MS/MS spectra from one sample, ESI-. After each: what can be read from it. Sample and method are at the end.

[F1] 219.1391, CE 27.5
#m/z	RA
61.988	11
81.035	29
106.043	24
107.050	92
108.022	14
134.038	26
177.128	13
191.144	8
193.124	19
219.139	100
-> The ion is C14H19O2-. Confidence 0.99.
Peak formulas, by exact mass: m/z 81.035 C5H5O- (loss of C9H14O); m/z 106.043 C7H6O-•; m/z 107.050 C7H7O- (loss of C7H12O); m/z 108.022 C6H4O2-•; m/z 134.038 C8H6O2-•; m/z 177.128 C12H17O- (loss of C2H2O); m/z 191.144 C13H19O- (loss of CO); m/z 193.124 C12H17O2- (loss of C2H2); m/z 219.139 C14H19O2- (precursor)

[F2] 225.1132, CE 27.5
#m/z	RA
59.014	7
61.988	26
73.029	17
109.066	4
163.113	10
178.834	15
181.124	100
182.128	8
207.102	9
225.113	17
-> The ion is C12H17O4-. Confidence 1.00.
Peak formulas, by exact mass: m/z 59.014 C2H3O2- (loss of C10H14O2); m/z 73.029 C3H5O2- (loss of C9H12O2); m/z 109.066 C7H9O- (loss of C5H8O3); m/z 163.113 C11H15O- (loss of CH2O3); m/z 181.124 C11H17O2- (loss of CO2); m/z 207.102 C12H15O3- (loss of H2O); m/z 225.113 C12H17O4- (precursor)

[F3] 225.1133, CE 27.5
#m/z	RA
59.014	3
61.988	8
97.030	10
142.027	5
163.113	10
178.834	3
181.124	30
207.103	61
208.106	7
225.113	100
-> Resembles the [M-H]- spectrum of 5-(4-methyl-5-oxo-2H-furan-3-yl)pentanoic acid (CC1=C(CCCCC(=O)O)COC1=O, m/z 197.0819); the precursor differs by +C2H4. That gives C12H18O4 ([M-H]-). The scaffold is a hypothesis.
Peak formulas, by exact mass: m/z 59.014 C2H3O2- (loss of C10H14O2); m/z 97.030 C5H5O2- (loss of C7H12O2); m/z 163.113 C11H15O- (loss of CH2O3); m/z 181.124 C11H17O2- (loss of CO2); m/z 207.103 C12H15O3- (loss of H2O); m/z 225.113 C12H17O4- (precursor)

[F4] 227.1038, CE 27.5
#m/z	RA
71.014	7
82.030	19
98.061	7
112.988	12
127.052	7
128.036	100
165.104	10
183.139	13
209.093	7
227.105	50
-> The ion is C10H15N2O4-. Likely class: Carboxylic acids and derivatives. Confidence 1.00.
Peak formulas, by exact mass: m/z 71.014 C3H3O2- (loss of C7H12N2O2); m/z 82.030 C4H4NO- (loss of C6H11NO3); m/z 98.061 C5H8NO- (loss of C5H7NO3); m/z 112.988 C4HO4- (loss of C6H14N2); m/z 127.052 C5H7N2O2- (loss of C5H8O2); m/z 128.036 C5H6NO3- (loss of C5H9NO); m/z 165.104 C9H13N2O- (loss of CH2O3); m/z 209.093 C10H13N2O3- (loss of H2O); m/z 227.105 C10H15N2O4- (precursor)

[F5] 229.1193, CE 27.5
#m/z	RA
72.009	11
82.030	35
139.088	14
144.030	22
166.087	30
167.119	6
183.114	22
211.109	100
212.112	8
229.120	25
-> The ion is C10H17N2O4-. Likely class: Carboxylic acids and derivatives. Confidence 1.00.
Peak formulas, by exact mass: m/z 72.009 C2H2NO2- (loss of C8H15NO2); m/z 82.030 C4H4NO- (loss of C6H13NO3); m/z 139.088 C7H11N2O- (loss of C3H6O3); m/z 144.030 C5H6NO4- (loss of C5H11N); m/z 166.087 C9H12NO2- (loss of CH5NO2); m/z 167.119 C9H15N2O- (loss of CH2O3); m/z 183.114 C9H15N2O2- (loss of CH2O2); m/z 211.109 C10H15N2O3- (loss of H2O); m/z 229.120 C10H17N2O4- (precursor)

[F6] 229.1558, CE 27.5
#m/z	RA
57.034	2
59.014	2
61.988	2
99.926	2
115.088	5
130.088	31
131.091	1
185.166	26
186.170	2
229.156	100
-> Likely formula C11H22N2O3 ([M-H]-, ion C11H21N2O3-). Likely class: Carboxylic acids and derivatives. Confidence 0.97.
Peak formulas, by exact mass: m/z 57.034 C3H5O- (loss of C8H16N2O2); m/z 59.014 C2H3O2- (loss of C9H18N2O); m/z 115.088 C5H11N2O- (loss of C6H10O2); m/z 130.088 C6H12NO2- (loss of C5H9NO); m/z 185.166 C10H21N2O- (loss of CO2); m/z 229.156 C11H21N2O3- (precursor)
Possible structures for C11H22N2O3 [M-H]- (probability): Valylleucine, CC(C)CC(NC(=O)C(N)C(C)C)C(=O)O 0.19; ValylIsoleucine, CCC(C)C(NC(=O)C(N)C(C)C)C(=O)O 0.10; other 0.71

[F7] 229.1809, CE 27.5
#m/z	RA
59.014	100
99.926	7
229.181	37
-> Likely formula C13H26O3 ([M-H]-, ion C13H25O3-). Confidence 0.92.
Peak formulas, by exact mass: m/z 59.014 C2H3O2- (loss of C11H22O); m/z 229.181 C13H25O3- (precursor)
Possible structures for C13H26O3 [M-H]- (probability): 3-Hydroxytridecanoic acid, CCCCCCCCCCC(O)CC(=O)O 0.43; other 0.57

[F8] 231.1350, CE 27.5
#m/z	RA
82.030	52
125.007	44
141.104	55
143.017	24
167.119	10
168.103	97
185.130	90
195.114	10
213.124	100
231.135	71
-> The ion is C10H19N2O4-. Confidence 1.00.
Peak formulas, by exact mass: m/z 82.030 C4H4NO- (loss of C6H15NO3); m/z 141.104 C7H13N2O- (loss of C3H6O3); m/z 167.119 C9H15N2O- (loss of CH2O2 + H2O); m/z 168.103 C9H14NO2- (loss of CH5NO2); m/z 185.130 C9H17N2O2- (loss of CH2O2); m/z 195.114 C10H15N2O2- (loss of 2 H2O); m/z 213.124 C10H17N2O3- (loss of H2O); m/z 231.135 C10H19N2O4- (precursor)

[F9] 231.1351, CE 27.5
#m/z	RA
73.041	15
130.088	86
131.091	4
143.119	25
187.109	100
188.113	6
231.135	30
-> The ion is C10H19N2O4-. Likely class: Carboxylic acids and derivatives. Confidence 1.00.
Peak formulas, by exact mass: m/z 73.041 C2H5N2O- (loss of C8H14O3); m/z 130.088 C6H12NO2- (loss of C4H7NO2); m/z 143.119 C7H15N2O- (loss of C3H4O3); m/z 187.109 C8H15N2O3- (loss of C2H4O); m/z 231.135 C10H19N2O4- (precursor)

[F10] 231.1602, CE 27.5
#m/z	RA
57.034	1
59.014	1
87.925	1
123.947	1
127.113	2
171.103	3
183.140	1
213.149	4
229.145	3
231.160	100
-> Likely formula C12H24O4 ([M-H]-, ion C12H23O4-). Confidence 0.98.
Peak formulas, by exact mass: m/z 57.034 C3H5O- (loss of C9H18O3); m/z 59.014 C2H3O2- (loss of C10H20O2); m/z 127.113 C8H15O- (loss of C4H8O3); m/z 171.103 C9H15O3- (loss of C3H8O); m/z 183.140 C11H19O2- (loss of CH4O2); m/z 213.149 C12H21O3- (loss of H2O); m/z 231.160 C12H23O4- (precursor)
Possible structures for C12H24O4 [M-H]- (probability): 9,10-dihydroxydodecanoic acid, CCC(O)C(O)CCCCCCCC(=O)O 0.22; O=C(O)CCCCCCCC(O)CCCO (in silico) 0.13; 9,11-dihydroxydodecanoic acid, CC(O)CC(O)CCCCCCCC(=O)O 0.08; other 0.57

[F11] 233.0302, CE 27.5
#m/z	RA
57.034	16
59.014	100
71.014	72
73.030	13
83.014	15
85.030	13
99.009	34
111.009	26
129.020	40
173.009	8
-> Likely formula C8H10O8 ([M-H]-, ion C8H9O8-). Confidence 0.97.
Peak formulas, by exact mass: m/z 57.034 C3H5O- (loss of C5H4O7); m/z 59.014 C2H3O2- (loss of C6H6O6); m/z 71.014 C3H3O2- (loss of C5H6O6); m/z 73.030 C3H5O2- (loss of C5H4O6); m/z 83.014 C4H3O2- (loss of C4H6O6); m/z 85.030 C4H5O2- (loss of C4H4O6); m/z 99.009 C4H3O3- (loss of C4H6O5); m/z 111.009 C5H3O3- (loss of C3H6O5); m/z 129.020 C5H5O4- (loss of C3H4O4); m/z 173.009 C6H5O6- (loss of C2H4O2)

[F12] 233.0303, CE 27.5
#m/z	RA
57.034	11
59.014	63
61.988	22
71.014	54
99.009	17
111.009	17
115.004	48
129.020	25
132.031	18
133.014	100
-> The ion is C8H9O8-. Confidence 1.00.
Peak formulas, by exact mass: m/z 57.034 C3H5O- (loss of C5H4O7); m/z 59.014 C2H3O2- (loss of C6H6O6); m/z 71.014 C3H3O2- (loss of C5H6O6); m/z 99.009 C4H3O3- (loss of C4H6O5); m/z 111.009 C5H3O3- (loss of C3H6O5); m/z 115.004 C4H3O4- (loss of C4H6O4); m/z 129.020 C5H5O4- (loss of C3H4O4); m/z 133.014 C4H5O5- (loss of C4H4O3)

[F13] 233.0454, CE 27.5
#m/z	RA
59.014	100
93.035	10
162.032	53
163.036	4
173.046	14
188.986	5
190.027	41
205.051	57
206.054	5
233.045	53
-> Likely formula C12H10O5 ([M-H]-, ion C12H9O5-). Confidence 0.99.
Peak formulas, by exact mass: m/z 59.014 C2H3O2- (loss of C10H6O3); m/z 93.035 C6H5O- (loss of C6H4O4); m/z 162.032 C9H6O3-•; m/z 190.027 C10H6O4-•; m/z 205.051 C11H9O4- (loss of CO); m/z 233.045 C12H9O5- (precursor)

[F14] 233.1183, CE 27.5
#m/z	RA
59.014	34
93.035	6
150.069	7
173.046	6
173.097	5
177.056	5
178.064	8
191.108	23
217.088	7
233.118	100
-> The ion is C14H17O3-. Confidence 1.00.
Peak formulas, by exact mass: m/z 59.014 C2H3O2- (loss of C12H14O); m/z 93.035 C6H5O- (loss of C8H12O2); m/z 150.069 C9H10O2-•; m/z 173.097 C12H13O- (loss of C2H4O2); m/z 177.056 C10H9O3- (loss of C4H8); m/z 178.064 C10H10O3-•; m/z 191.108 C12H15O2- (loss of C2H2O); m/z 217.088 C13H13O3- (loss of CH4); m/z 233.118 C14H17O3- (precursor)

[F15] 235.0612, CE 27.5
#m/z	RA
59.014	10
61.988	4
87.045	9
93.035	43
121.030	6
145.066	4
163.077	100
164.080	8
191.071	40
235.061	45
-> Likely formula C12H12O5 ([M-H]-, ion C12H11O5-). Confidence 1.00.
Peak formulas, by exact mass: m/z 59.014 C2H3O2- (loss of C10H8O3); m/z 87.045 C4H7O2- (loss of C8H4O3); m/z 93.035 C6H5O- (loss of C6H6O4); m/z 121.030 C7H5O2- (loss of C5H6O3); m/z 145.066 C10H9O- (loss of C2H2O4); m/z 163.077 C10H11O2- (loss of C2O3); m/z 191.071 C11H11O3- (loss of CO2); m/z 235.061 C12H11O5- (precursor)

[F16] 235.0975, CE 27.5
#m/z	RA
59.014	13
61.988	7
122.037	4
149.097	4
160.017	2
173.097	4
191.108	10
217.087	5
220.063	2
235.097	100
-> The ion is C13H15O4-. Confidence 1.00.
Peak formulas, by exact mass: m/z 59.014 C2H3O2- (loss of C11H12O2); m/z 122.037 C7H6O2-•; m/z 149.097 C10H13O- (loss of C3H2O3); m/z 173.097 C12H13O- (loss of CH2O3); m/z 191.108 C12H15O2- (loss of CO2); m/z 217.087 C13H13O3- (loss of H2O); m/z 235.097 C13H15O4- (precursor)

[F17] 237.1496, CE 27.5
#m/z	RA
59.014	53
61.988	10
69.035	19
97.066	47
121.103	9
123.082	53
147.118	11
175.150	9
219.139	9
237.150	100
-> The ion is C14H21O3-. Confidence 1.00.
Peak formulas, by exact mass: m/z 59.014 C2H3O2- (loss of C12H18O); m/z 69.035 C4H5O- (loss of C10H16O2); m/z 97.066 C6H9O- (loss of C8H12O2); m/z 121.103 C9H13- (loss of C5H8O3); m/z 123.082 C8H11O- (loss of C6H10O2); m/z 147.118 C11H15- (loss of C3H6O3); m/z 175.150 C13H19- (loss of CH2O3); m/z 219.139 C14H19O2- (loss of H2O); m/z 237.150 C14H21O3- (precursor)

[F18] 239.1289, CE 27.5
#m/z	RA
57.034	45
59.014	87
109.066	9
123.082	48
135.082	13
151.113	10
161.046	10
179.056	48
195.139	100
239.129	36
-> Likely formula C13H20O4 ([M-H]-, ion C13H19O4-). Confidence 0.98.
Peak formulas, by exact mass: m/z 57.034 C3H5O- (loss of C10H14O3); m/z 59.014 C2H3O2- (loss of C11H16O2); m/z 109.066 C7H9O- (loss of C6H10O3); m/z 123.082 C8H11O- (loss of C5H8O3); m/z 135.082 C9H11O- (loss of C4H8O3); m/z 151.113 C10H15O- (loss of C3H4O3); m/z 195.139 C12H19O2- (loss of CO2); m/z 239.129 C13H19O4- (precursor)

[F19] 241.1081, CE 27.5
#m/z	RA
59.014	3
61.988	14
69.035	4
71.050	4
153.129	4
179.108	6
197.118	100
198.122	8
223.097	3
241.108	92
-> The ion is C12H17O5-. Confidence 1.00.
Peak formulas, by exact mass: m/z 71.050 C4H7O- (loss of C8H10O4); m/z 179.108 C11H15O2- (loss of CH2O3); m/z 197.118 C11H17O3- (loss of CO2); m/z 241.108 C12H17O5- (precursor)

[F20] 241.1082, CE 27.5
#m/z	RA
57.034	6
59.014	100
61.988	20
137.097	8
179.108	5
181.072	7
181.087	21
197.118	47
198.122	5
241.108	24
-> The ion is C12H17O5-. Confidence 1.00.
Peak formulas, by exact mass: m/z 57.034 C3H5O- (loss of C9H12O4); m/z 59.014 C2H3O2- (loss of C10H14O3); m/z 137.097 C9H13O- (loss of C3H4O4); m/z 179.108 C11H15O2- (loss of CH2O3); m/z 181.087 C10H13O3- (loss of C2H4O2); m/z 197.118 C11H17O3- (loss of CO2); m/z 241.108 C12H17O5- (precursor)

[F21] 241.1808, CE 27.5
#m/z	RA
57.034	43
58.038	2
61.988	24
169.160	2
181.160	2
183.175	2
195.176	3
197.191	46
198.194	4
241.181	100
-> The ion is C14H25O3-. Confidence 0.98.
Peak formulas, by exact mass: m/z 57.034 C3H5O- (loss of C11H20O2); m/z 169.160 C11H21O- (loss of C3H4O2); m/z 181.160 C12H21O- (loss of C2H4O2); m/z 183.175 C12H23O- (loss of C2H2O2); m/z 195.176 C13H23O- (loss of CH2O2); m/z 197.191 C13H25O- (loss of CO2); m/z 241.181 C14H25O3- (precursor)

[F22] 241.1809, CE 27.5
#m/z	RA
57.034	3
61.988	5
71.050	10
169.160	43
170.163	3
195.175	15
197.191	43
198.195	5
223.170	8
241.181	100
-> The ion is C14H25O3-. Confidence 1.00.
Peak formulas, by exact mass: m/z 57.034 C3H5O- (loss of C11H20O2); m/z 71.050 C4H7O- (loss of C10H18O2); m/z 169.160 C11H21O- (loss of C3H4O2); m/z 195.175 C13H23O- (loss of CH2O2); m/z 197.191 C13H25O- (loss of CO2); m/z 223.170 C14H23O2- (loss of H2O); m/z 241.181 C14H25O3- (precursor)

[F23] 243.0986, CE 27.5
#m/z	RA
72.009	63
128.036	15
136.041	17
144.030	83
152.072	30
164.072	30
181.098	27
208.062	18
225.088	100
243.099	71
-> The ion is C10H15N2O5-. Likely class: Carboxylic acids and derivatives. Confidence 1.00.
Peak formulas, by exact mass: m/z 72.009 C2H2NO2- (loss of C8H13NO3); m/z 128.036 C5H6NO3- (loss of C5H9NO2); m/z 136.041 C7H6NO2- (loss of C3H9NO3); m/z 144.030 C5H6NO4- (loss of C5H9NO); m/z 152.072 C8H10NO2- (loss of C2H5NO3); m/z 164.072 C9H10NO2- (loss of CH5NO3); m/z 181.098 C9H13N2O2- (loss of CH2O3); m/z 208.062 C10H10NO4- (loss of H2O + NH3); m/z 225.088 C10H13N2O4- (loss of H2O); m/z 243.099 C10H15N2O5- (precursor)

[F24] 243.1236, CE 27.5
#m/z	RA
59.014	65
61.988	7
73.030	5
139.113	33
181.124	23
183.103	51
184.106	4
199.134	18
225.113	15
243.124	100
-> The ion is C12H19O5-. Confidence 1.00.
Peak formulas, by exact mass: m/z 59.014 C2H3O2- (loss of C10H16O3); m/z 73.030 C3H5O2- (loss of C9H14O3); m/z 139.113 C9H15O- (loss of C3H4O4); m/z 181.124 C11H17O2- (loss of CH2O3); m/z 183.103 C10H15O3- (loss of C2H4O2); m/z 199.134 C11H19O3- (loss of CO2); m/z 225.113 C12H17O4- (loss of H2O); m/z 243.124 C12H19O5- (precursor)

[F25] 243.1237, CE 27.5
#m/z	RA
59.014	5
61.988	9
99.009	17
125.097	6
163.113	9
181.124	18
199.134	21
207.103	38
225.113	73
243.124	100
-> [M-H]-, C12H20O5, C(CCCCCCC(=O)CCC(=O)O)C(=O)O, 4-Oxododecanedioic acid [level 2] Lipid shorthand: FA 12:2;O3.
Peak formulas, by exact mass: m/z 59.014 C2H3O2- acetate or sugar cross-ring ion; m/z 99.009 C4H3O3- (loss of C8H16O2); m/z 125.097 C8H13O- (loss of C4H6O4); m/z 163.113 C11H15O- (loss of CH4O4); m/z 181.124 C11H17O2- (loss of CH2O3); m/z 199.134 C11H19O3- (loss of CO2); m/z 207.103 C12H15O3- (loss of 2 H2O); m/z 225.113 C12H17O4- (loss of H2O); m/z 243.124 C12H19O5- (precursor)

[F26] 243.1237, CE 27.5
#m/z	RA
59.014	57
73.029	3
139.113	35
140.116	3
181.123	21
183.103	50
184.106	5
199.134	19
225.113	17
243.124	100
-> The ion is C12H19O5-. Confidence 1.00.
Peak formulas, by exact mass: m/z 59.014 C2H3O2- (loss of C10H16O3); m/z 73.029 C3H5O2- (loss of C9H14O3); m/z 139.113 C9H15O- (loss of C3H4O4); m/z 181.123 C11H17O2- (loss of CH2O3); m/z 183.103 C10H15O3- (loss of C2H4O2); m/z 199.134 C11H19O3- (loss of CO2); m/z 225.113 C12H17O4- (loss of H2O); m/z 243.124 C12H19O5- (precursor)

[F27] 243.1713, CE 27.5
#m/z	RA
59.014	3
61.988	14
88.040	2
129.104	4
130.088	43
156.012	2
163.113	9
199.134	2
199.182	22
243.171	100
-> The ion is C12H23N2O3-. Confidence 1.00.
Peak formulas, by exact mass: m/z 59.014 C2H3O2- (loss of C10H20N2O); m/z 88.040 C3H6NO2- (loss of C9H17NO); m/z 129.104 C6H13N2O- (loss of C6H10O2); m/z 130.088 C6H12NO2- (loss of C6H11NO); m/z 163.113 C11H15O- (loss of CH8N2O2); m/z 199.134 C11H19O3- (loss of CH4N2); m/z 199.182 C11H23N2O- (loss of CO2); m/z 243.171 C12H23N2O3- (precursor)

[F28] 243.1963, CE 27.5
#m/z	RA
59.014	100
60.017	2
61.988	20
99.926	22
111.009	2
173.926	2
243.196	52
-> The ion is C14H27O3-. Confidence 0.95.
Peak formulas, by exact mass: m/z 59.014 C2H3O2- (loss of C12H24O); m/z 243.196 C14H27O3- (precursor)

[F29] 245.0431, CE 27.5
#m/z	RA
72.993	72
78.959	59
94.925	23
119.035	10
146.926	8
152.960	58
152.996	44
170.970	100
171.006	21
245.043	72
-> The ion is C6H14O8P-. Confidence 0.97.
Peak formulas, by exact mass: m/z 72.993 C2HO3- (loss of C4H13O5P); m/z 78.959 O3P- (loss of C6H14O5); m/z 119.035 C4H7O4- (loss of C2H7O4P); m/z 152.996 C3H6O5P- (loss of C3H8O3); m/z 170.970 C2H4O7P- (loss of C4H10O); m/z 171.006 C3H8O6P- (loss of C3H6O2); m/z 245.043 C6H14O8P- (precursor)

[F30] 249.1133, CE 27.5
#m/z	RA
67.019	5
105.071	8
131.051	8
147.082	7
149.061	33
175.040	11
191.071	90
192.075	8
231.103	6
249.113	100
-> Likely formula C14H18O4 ([M-H]-, ion C14H17O4-). Confidence 0.99.
Peak formulas, by exact mass: m/z 67.019 C4H3O- (loss of C10H14O3); m/z 105.071 C8H9- (loss of C6H8O4); m/z 131.051 C9H7O- (loss of C5H10O3); m/z 147.082 C10H11O- (loss of C4H6O3); m/z 149.061 C9H9O2- (loss of C5H8O2); m/z 175.040 C10H7O3- (loss of C4H10O); m/z 191.071 C11H11O3- (loss of C3H6O); m/z 231.103 C14H15O3- (loss of H2O); m/z 249.113 C14H17O4- (precursor)

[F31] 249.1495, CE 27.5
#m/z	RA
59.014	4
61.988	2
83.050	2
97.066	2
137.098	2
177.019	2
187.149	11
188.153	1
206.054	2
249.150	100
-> The ion is C15H21O3-. Confidence 0.99.
Peak formulas, by exact mass: m/z 59.014 C2H3O2- (loss of C13H18O); m/z 83.050 C5H7O- (loss of C10H14O2); m/z 97.066 C6H9O- (loss of C9H12O2); m/z 137.098 C9H13O- (loss of C6H8O2); m/z 187.149 C14H19- (loss of CH2O3); m/z 249.150 C15H21O3- (precursor)

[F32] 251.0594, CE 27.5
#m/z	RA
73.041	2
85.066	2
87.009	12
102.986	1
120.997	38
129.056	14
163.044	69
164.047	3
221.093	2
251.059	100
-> Likely formula C9H16O6S ([M-H]-, ion C9H15O6S-). Confidence 0.98.
Peak formulas, by exact mass: m/z 87.009 C3H3O3- (loss of C6H12O3S); m/z 120.997 C3H5O3S- (loss of C6H10O3); m/z 129.056 C6H9O3- (loss of C3H6O3S); m/z 163.044 C6H11O3S- (loss of C3H4O3); m/z 251.059 C9H15O6S- (precursor)

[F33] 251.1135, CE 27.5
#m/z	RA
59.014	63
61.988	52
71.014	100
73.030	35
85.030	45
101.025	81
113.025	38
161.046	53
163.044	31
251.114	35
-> The ion is C10H19O7-. Confidence 1.00.
Peak formulas, by exact mass: m/z 59.014 C2H3O2- (loss of C8H16O5); m/z 71.014 C3H3O2- (loss of C7H16O5); m/z 73.030 C3H5O2- (loss of C7H14O5); m/z 85.030 C4H5O2- (loss of C6H14O5); m/z 101.025 C4H5O3- (loss of C6H14O4); m/z 113.025 C5H5O3- (loss of C5H14O4); m/z 161.046 C6H9O5- (loss of C4H10O2); m/z 251.114 C10H19O7- (precursor)

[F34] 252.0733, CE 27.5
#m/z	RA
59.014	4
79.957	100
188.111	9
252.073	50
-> Likely formula C9H19NO3S2 ([M-H]-, ion C9H18NO3S2-). Confidence 0.92.
Peak formulas, by exact mass: m/z 59.014 C2H3O2- (loss of C7H15NOS2); m/z 188.111 C9H18NOS- (loss of O2S); m/z 252.073 C9H18NO3S2- (precursor)
Possible structures for C9H19NO3S2 [M-H]- (probability): O=S(=O)(O)SCCNCCCCC1CC1 (in silico) 0.07; CCCCN(CCCC)C(=S)S(=O)(=O)O (in silico) 0.05; O=S(=O)(O)SCCNCCC1CCCC1 (in silico) 0.03; other 0.85

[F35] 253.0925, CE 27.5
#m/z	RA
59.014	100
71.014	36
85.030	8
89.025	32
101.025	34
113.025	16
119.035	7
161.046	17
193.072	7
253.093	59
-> The ion is C9H17O8-. Likely class: Glycerolipids. Confidence 1.00.
Peak formulas, by exact mass: m/z 59.014 C2H3O2- (loss of C7H14O6); m/z 71.014 C3H3O2- (loss of C6H14O6); m/z 85.030 C4H5O2- (loss of C5H12O6); m/z 89.025 C3H5O3- (loss of C6H12O5); m/z 101.025 C4H5O3- (loss of C5H12O5); m/z 113.025 C5H5O3- (loss of C4H12O5); m/z 119.035 C4H7O4- (loss of C5H10O4); m/z 161.046 C6H9O5- (loss of C3H8O3); m/z 193.072 C7H13O6- (loss of C2H4O2); m/z 253.093 C9H17O8- (precursor)

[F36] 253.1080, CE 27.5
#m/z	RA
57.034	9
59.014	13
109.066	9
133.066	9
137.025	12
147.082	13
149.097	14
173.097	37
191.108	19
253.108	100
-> Likely formula C13H18O5 ([M-H]-, ion C13H17O5-). Confidence 1.00.
Peak formulas, by exact mass: m/z 57.034 C3H5O- (loss of C10H12O4); m/z 59.014 C2H3O2- (loss of C11H14O3); m/z 109.066 C7H9O- (loss of C6H8O4); m/z 133.066 C9H9O- (loss of C4H8O4); m/z 137.025 C7H5O3- (loss of C6H12O2); m/z 147.082 C10H11O- (loss of C3H6O4); m/z 149.097 C10H13O- (loss of C3H4O4); m/z 173.097 C12H13O- (loss of CH4O4); m/z 191.108 C12H15O2- (loss of CH2O3); m/z 253.108 C13H17O5- (precursor)

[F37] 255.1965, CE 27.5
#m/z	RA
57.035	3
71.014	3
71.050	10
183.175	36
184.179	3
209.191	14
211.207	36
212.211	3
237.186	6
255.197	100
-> The ion is C15H27O3-. Confidence 1.00.
Peak formulas, by exact mass: m/z 57.035 C3H5O- (loss of C12H22O2); m/z 71.014 C3H3O2- (loss of C12H24O); m/z 71.050 C4H7O- (loss of C11H20O2); m/z 183.175 C12H23O- (loss of C3H4O2); m/z 209.191 C14H25O- (loss of CH2O2); m/z 211.207 C14H27O- (loss of CO2); m/z 237.186 C15H25O2- (loss of H2O); m/z 255.197 C15H27O3- (precursor)

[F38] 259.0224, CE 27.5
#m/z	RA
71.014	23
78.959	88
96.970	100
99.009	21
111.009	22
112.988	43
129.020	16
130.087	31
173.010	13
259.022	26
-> Likely formula C6H13O9P ([M-H]-, ion C6H12O9P-). Confidence 0.95.
Peak formulas, by exact mass: m/z 71.014 C3H3O2- (loss of C3H9O7P); m/z 78.959 O3P- (loss of C6H12O6); m/z 96.970 H2O4P- (loss of C6H10O5); m/z 99.009 C4H3O3- (loss of C2H9O6P); m/z 111.009 C5H3O3- (loss of CH9O6P); m/z 112.988 C4HO4- (loss of C2H11O5P); m/z 129.020 C5H5O4- (loss of CH7O5P); m/z 173.010 C6H5O6- (loss of H7O3P); m/z 259.022 C6H12O9P- (precursor)

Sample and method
Species named by the depositors: Coriandrum sativum
Acquired on: Q Exactive
Title: Reference metabolome of Coriandrum sativum, several tissues, redundant spectra removed
